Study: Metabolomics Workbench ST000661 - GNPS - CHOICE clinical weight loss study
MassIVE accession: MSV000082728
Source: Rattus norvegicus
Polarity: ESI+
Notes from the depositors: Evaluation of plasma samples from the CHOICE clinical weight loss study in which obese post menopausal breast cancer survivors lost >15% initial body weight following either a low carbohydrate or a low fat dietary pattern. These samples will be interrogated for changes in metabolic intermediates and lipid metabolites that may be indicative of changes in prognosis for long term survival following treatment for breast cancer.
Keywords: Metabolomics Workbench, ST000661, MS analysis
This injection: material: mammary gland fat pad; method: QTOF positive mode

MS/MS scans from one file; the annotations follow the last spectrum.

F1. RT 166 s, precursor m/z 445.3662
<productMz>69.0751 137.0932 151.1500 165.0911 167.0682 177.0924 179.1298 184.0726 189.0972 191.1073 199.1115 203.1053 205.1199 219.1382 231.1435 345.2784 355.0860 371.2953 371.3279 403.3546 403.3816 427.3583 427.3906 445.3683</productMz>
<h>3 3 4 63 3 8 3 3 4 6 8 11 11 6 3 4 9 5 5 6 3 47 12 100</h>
<ann>"" "" "" "C10H13O2+" "" "C11H13O2+" "" "" "" "C12H15O2+" "C14H15O+" "" "" "C14H19O2+" "" "C23H37O2+" "" "C25H39O2+ (loss of C4H10O)" "" "C27H47O2+ (loss of C2H2O)" "" "C29H47O2+ (loss of H2O)" "" "C29H49O3+ precursor"</ann>
F2. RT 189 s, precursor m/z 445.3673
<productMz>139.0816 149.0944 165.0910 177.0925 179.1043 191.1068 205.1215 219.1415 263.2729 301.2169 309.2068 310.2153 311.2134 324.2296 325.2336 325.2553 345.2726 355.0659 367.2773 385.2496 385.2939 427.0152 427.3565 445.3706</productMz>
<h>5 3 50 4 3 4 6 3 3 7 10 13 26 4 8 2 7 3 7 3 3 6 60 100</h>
<ann>"" "" "C10H13O2+" "C11H13O2+" "" "C12H15O2+" "C13H17O2+" "" "C19H35+" "C20H29O2+" "" "" "" "" "" "" "" "" "" "" "" "" "C29H47O2+ (loss of H2O)" "C29H49O3+ precursor"</ann>
F3. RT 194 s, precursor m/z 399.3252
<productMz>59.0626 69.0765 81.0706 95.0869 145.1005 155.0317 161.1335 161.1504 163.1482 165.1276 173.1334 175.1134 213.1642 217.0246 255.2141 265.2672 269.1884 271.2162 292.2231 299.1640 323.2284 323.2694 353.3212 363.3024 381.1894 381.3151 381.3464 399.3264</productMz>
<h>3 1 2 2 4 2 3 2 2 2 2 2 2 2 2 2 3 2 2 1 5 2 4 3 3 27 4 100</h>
<ann>"" "" "C6H9+" "" "C11H13+" "" "C12H17+" "" "C12H19+" "C11H17O+" "C13H17+" "" "C16H21+" "" "" "" "C19H25O+" "" "" "" "" "" "C26H41+ (loss of CH2O2)" "C27H39+ (loss of 2 H2O)" "" "C27H41O+ (loss of H2O)" "" "C27H43O2+ precursor"</ann>
F4. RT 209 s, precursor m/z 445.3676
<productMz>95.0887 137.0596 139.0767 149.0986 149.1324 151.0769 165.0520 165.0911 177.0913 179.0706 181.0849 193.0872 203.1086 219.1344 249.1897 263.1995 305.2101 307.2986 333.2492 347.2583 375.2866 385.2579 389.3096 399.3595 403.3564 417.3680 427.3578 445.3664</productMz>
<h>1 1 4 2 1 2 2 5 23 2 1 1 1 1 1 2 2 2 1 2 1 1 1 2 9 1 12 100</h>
<ann>"" "C8H9O2+" "C8H11O2+" "" "C11H17+" "" "" "C10H13O2+" "C11H13O2+" "C10H11O3+" "C10H13O3+" "C11H13O3+" "" "" "" "C17H27O2+" "C19H29O3+" "C21H39O+" "" "C22H35O3+ (loss of C7H14)" "" "" "" "" "C27H47O2+ (loss of C2H2O)" "" "C29H47O2+ (loss of H2O)" "C29H49O3+ precursor"</ann>
F5. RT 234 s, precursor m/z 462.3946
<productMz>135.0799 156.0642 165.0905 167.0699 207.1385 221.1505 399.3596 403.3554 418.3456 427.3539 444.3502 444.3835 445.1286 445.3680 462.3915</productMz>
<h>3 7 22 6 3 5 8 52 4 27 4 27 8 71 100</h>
<ann>"C9H11O+" "" "C10H13O2+" "C9H11O3+" "C13H19O2+" "" "C28H47O+ (loss of CH5NO2)" "C27H47O2+ (loss of C2H5NO)" "" "" "" "C29H50NO2+ (loss of H2O)" "" "C29H49O3+ (loss of NH3)" "C29H52NO3+ precursor"</ann>
F6. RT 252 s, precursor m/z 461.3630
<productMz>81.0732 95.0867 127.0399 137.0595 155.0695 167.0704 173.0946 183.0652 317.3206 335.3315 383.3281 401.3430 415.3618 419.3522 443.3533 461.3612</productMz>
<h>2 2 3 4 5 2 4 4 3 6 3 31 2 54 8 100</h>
<ann>"" "C7H11+" "C6H7O3+" "C8H9O2+" "C8H11O3+" "C9H11O3+" "" "C9H11O4+" "C23H41+" "C23H43O+" "" "C27H45O2+ (loss of C2H4O2)" "" "C27H47O3+ (loss of C2H2O)" "C29H47O3+ (loss of H2O)" "C29H49O4+ precursor"</ann>
F7. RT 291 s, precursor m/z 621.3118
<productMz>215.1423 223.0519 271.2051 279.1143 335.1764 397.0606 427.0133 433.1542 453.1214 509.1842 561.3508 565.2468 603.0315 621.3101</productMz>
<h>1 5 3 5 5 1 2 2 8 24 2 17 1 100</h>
<ann>"C15H19O+" "C11H12O3P+" "C19H27O+" "" "" "C17H19O7P2+" "" "C19H31O7P2+" "C21H27O7P2+" "C25H35O7P2+" "" "C29H43O7P2+ (loss of C4H8)" "" "C33H51O7P2+ precursor"</ann>
F8. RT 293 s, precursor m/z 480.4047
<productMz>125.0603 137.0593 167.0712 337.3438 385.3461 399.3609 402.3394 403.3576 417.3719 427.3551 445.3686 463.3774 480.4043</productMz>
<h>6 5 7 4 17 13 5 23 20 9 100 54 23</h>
<ann>"C7H9O2+" "C8H9O2+" "C9H11O3+" "" "C27H45O+ (loss of C2H9NO3)" "C28H47O+ (loss of CH7NO3)" "C26H44NO2+ (loss of C3H10O2)" "C27H47O2+ (loss of C2H7NO2)" "C28H49O2+ (loss of CH5NO2)" "C29H47O2+ (loss of 2 H2O + NH3)" "C29H49O3+ (loss of H2O + NH3)" "C29H51O4+ (loss of NH3)" "C29H54NO4+ precursor"</ann>
F9. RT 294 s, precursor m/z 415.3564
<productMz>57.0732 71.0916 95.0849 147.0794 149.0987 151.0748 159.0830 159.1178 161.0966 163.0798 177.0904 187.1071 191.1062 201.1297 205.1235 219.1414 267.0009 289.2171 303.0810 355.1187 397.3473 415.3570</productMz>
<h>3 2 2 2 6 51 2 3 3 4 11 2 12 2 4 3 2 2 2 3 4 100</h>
<ann>"" "" "C7H11+" "" "" "C9H11O2+" "" "C12H15+" "C11H13O+" "" "C11H13O2+" "" "C12H15O2+" "" "C13H17O2+" "" "" "C19H29O2+" "" "" "C28H45O+ (loss of H2O)" "C28H47O2+ precursor"</ann>
F10. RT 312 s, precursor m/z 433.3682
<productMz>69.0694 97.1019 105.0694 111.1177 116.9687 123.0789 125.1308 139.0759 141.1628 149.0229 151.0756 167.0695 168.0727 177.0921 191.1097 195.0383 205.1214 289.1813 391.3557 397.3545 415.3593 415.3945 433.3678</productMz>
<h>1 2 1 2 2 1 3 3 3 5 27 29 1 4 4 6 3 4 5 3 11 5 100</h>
<ann>"C5H9+" "C7H13+" "C8H9+" "C8H15+" "" "" "" "C8H11O2+" "C10H21+" "" "C9H11O2+" "C9H11O3+" "" "C11H13O2+" "" "" "C13H17O2+" "" "C26H47O2+ (loss of C2H2O)" "" "C28H47O2+ (loss of H2O)" "" "C28H49O3+ precursor"</ann>
F11. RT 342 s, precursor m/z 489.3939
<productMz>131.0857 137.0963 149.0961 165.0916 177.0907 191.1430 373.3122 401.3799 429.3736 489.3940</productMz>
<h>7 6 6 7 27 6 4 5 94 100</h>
<ann>"C10H11+" "C9H13O+" "C10H13O+" "C10H13O2+" "C11H13O2+" "C13H19O+" "C25H41O2+" "C28H49O+ (loss of C3H4O3)" "C29H49O2+ (loss of C2H4O2)" "C31H53O4+ precursor"</ann>
F12. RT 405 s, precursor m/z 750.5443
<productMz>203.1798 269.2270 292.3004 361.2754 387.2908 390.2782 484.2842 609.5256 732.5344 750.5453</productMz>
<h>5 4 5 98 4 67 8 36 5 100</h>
<ann>"C15H23+" "C20H29+" "C20H38N+" "C23H37O3+" "C25H39O3+" "" "C25H43NO6P+" "C41H69O3+" "C43H75NO6P+ (loss of H2O)" "C43H77NO7P+ precursor"</ann>
F13. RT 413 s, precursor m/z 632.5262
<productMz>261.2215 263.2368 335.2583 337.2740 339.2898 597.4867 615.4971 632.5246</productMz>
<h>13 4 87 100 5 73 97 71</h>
<ann>"C18H29O+" "C18H31O+" "C21H35O3+" "C21H37O3+" "C21H39O3+" "C39H65O4+ (loss of H2O + NH3)" "C39H67O5+ (loss of NH3)" "C39H70NO5+ precursor"</ann>
F14. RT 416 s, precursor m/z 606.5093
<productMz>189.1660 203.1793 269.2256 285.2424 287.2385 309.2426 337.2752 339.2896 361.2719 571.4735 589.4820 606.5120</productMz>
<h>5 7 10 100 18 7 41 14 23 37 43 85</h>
<ann>"" "C15H23+" "C20H29+" "C17H33O3+" "C20H31O+" "C19H33O3+" "C21H37O3+" "C21H39O3+" "C23H37O3+" "C37H63O4+ (loss of H2O + NH3)" "C37H65O5+ (loss of NH3)" "C37H68NO5+ precursor"</ann>
F15. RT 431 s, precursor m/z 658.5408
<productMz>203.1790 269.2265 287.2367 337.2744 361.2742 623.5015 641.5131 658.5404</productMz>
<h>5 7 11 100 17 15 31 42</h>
<ann>"C15H23+" "C20H29+" "C20H31O+" "C21H37O3+" "C23H37O3+" "C41H67O4+ (loss of H2O + NH3)" "C41H69O5+ (loss of NH3)" "C41H72NO5+ precursor"</ann>
F16. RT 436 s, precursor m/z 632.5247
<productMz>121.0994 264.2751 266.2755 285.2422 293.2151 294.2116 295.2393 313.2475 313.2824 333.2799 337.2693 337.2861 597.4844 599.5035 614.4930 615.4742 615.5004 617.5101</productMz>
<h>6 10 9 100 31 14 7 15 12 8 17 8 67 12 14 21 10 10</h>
<ann>"" "" "" "C17H33O3+" "C21H27N+•" "" "" "" "" "C22H37O2+" "" "" "C39H65O4+ (loss of H2O + NH3)" "" "C39H66O5+•" "" "C39H67O5+ (loss of NH3)" ""</ann>
F17. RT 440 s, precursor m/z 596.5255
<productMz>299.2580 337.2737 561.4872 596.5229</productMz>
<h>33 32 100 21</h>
<ann>"C18H35O3+" "C21H37O3+" "C36H65O4+ (loss of H2O + NH3)" "C36H70NO5+ precursor"</ann>
F18. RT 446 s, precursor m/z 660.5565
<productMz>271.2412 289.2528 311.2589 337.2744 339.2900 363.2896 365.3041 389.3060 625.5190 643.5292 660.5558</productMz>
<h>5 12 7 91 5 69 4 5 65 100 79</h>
<ann>"C20H31+" "C20H33O+" "C19H35O3+" "C21H37O3+" "C21H39O3+" "C23H39O3+" "C23H41O3+" "C25H41O3+" "C41H69O4+ (loss of H2O + NH3)" "C41H71O5+ (loss of NH3)" "C41H74NO5+ precursor"</ann>
F19. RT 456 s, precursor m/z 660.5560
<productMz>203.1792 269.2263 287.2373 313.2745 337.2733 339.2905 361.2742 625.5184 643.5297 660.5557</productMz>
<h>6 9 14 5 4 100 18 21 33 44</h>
<ann>"C15H23+" "C20H29+" "C20H31O+" "C19H37O3+" "C21H37O3+" "C21H39O3+" "C23H37O3+" "C41H69O4+ (loss of H2O + NH3)" "C41H71O5+ (loss of NH3)" "C41H74NO5+ precursor"</ann>
F20. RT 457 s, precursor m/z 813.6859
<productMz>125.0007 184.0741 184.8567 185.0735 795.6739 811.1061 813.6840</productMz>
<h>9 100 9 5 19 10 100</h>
<ann>"C2H6O4P+" "C5H15NO4P+" "" "" "C47H92N2O5P+ (loss of H2O)" "" "C47H94N2O6P+ precursor"</ann>

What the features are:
F1 (445.3662): Ion formula C29H49O3+; adduct and structure open. Likely class: Prenol lipids.
Structure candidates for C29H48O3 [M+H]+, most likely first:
Cc1c(C)c2c(c(C)c1O)CCC(C)(CCCC(C)CCCC(C)CCCC(C)C=O)O2 (in silico) 0.09
CC(C)=CCCC(C)CCCC(C)CCCC(C)(O)CCC1=C(C)C(=O)C(C)=C(C)C1=O 0.03
not listed 0.88
F2 (445.3673): Ion formula C29H49O3+; adduct and structure open. Likely class: Prenol lipids.
F3 (399.3252): Ion formula C27H43O2+; adduct and structure open.
Structure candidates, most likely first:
Secalciferol, C=C1CCC(O)CC1=CC=C1CCCC2(C)C1CCC2C(C)CCC(O)C(C)(C)O as [M+H-H2O]+ 0.27
epoxy-7alpha-hydroxycholesterol, CC(CCC1OC1(C)C)C1CCC2C3C(O)C=C4CC(O)CCC4(C)C3CCC12C as [M+H-H2O]+ 0.14
Calcitriol, C=C1C(=CC=C2CCCC3(C)C2CCC3C(C)CCCC(C)(C)O)CC(O)CC1O as [M+H-H2O]+ 0.14
CC(C)CCCC(C)C1CCC2C3=CC=C4CC(O)C5OC5C4(C)C3CCC21C as [M+H]+ 0.09
Tacalcitol, C=C1C(=CC=C2CCCC3(C)C2CCC3C(C)CCC(O)C(C)C)CC(O)CC1O as [M+H-H2O]+ 0.06
not listed 0.30
F4 (445.3676): Ion formula C29H49O3+; adduct and structure open.
F5 (462.3946): Ion formula C29H52NO3+; adduct and structure open.
F6 (461.3630): Ion formula C29H49O4+; adduct and structure open.
F7 (621.3118): Ion C33H51O7P2+, likely [M+H]+ of C33H50O7P2; structure open.
Structure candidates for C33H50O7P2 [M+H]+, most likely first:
CC(C)(C)c1ccc(OP2OCC3(CO2)COP(=O)(Oc2ccc(C(C)(C)C)cc2C(C)(C)C)OC3)c(C(C)(C)C)c1 0.30
CC(C)(C)c1ccc(OP2(=O)OCC3(CO2)COP(=O)(c2ccc(C(C)(C)C)cc2C(C)(C)C)OC3)c(C(C)(C)C)c1 (in silico) 0.04
not listed 0.66
F8 (480.4047): Ion formula C29H54NO4+; adduct and structure open.
F9 (415.3564): Ion formula C28H47O2+; adduct and structure open.
Structure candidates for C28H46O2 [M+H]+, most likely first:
CC(C)=CCCC(C)CCCC(C)CCCC1(C)CCc2cc(O)c(C)c(C)c2O1 0.05
CC(C)=CCCC(C)CCCC(C)CCCC1(C)CCc2c(C)c(O)cc(C)c2O1 0.05
not listed 0.90
F10 (433.3682): Tentative composition C28H49O3+.
F11 (489.3939): Ion formula C31H53O4+; adduct and structure open.
F12 (750.5443): Ion formula C43H77NO7P+; adduct and structure open. Likely class: Glycerophospholipids.
F13 (632.5262): Head-group and chain ions give diacylglycerol: DG 18:2_18:3, C39H66O5, [M+NH4]+.
F14 (606.5093): Fragments are those of a diacylglycerol. Mass fits DG 34:4, C37H64O5, as [M+NH4]+.
F15 (658.5408): Head-group and chain ions give diacylglycerol: DG 18:2_20:4, C41H68O5, [M+NH4]+.
F16 (632.5247): Ion formula C39H70NO5+; adduct and structure open. Likely class: Glycerolipids.
F17 (596.5255): Lipid: DG 15:0_18:2 (C36H66O5, [M+NH4]+).
F18 (660.5565): Level 3: DG 18:2_20:3 | C41H70O5 | [M+NH4]+. Chain lengths come from the fragments; sn-positions and double-bond positions are open.
F19 (660.5560): Head-group and chain ions give diacylglycerol: DG 18:1_20:4, C41H70O5, [M+NH4]+.
F20 (813.6859): Lipid: SM 42:2;O2 (C47H93N2O6P, [M+H]+). Only the total of carbons and double bonds is known.
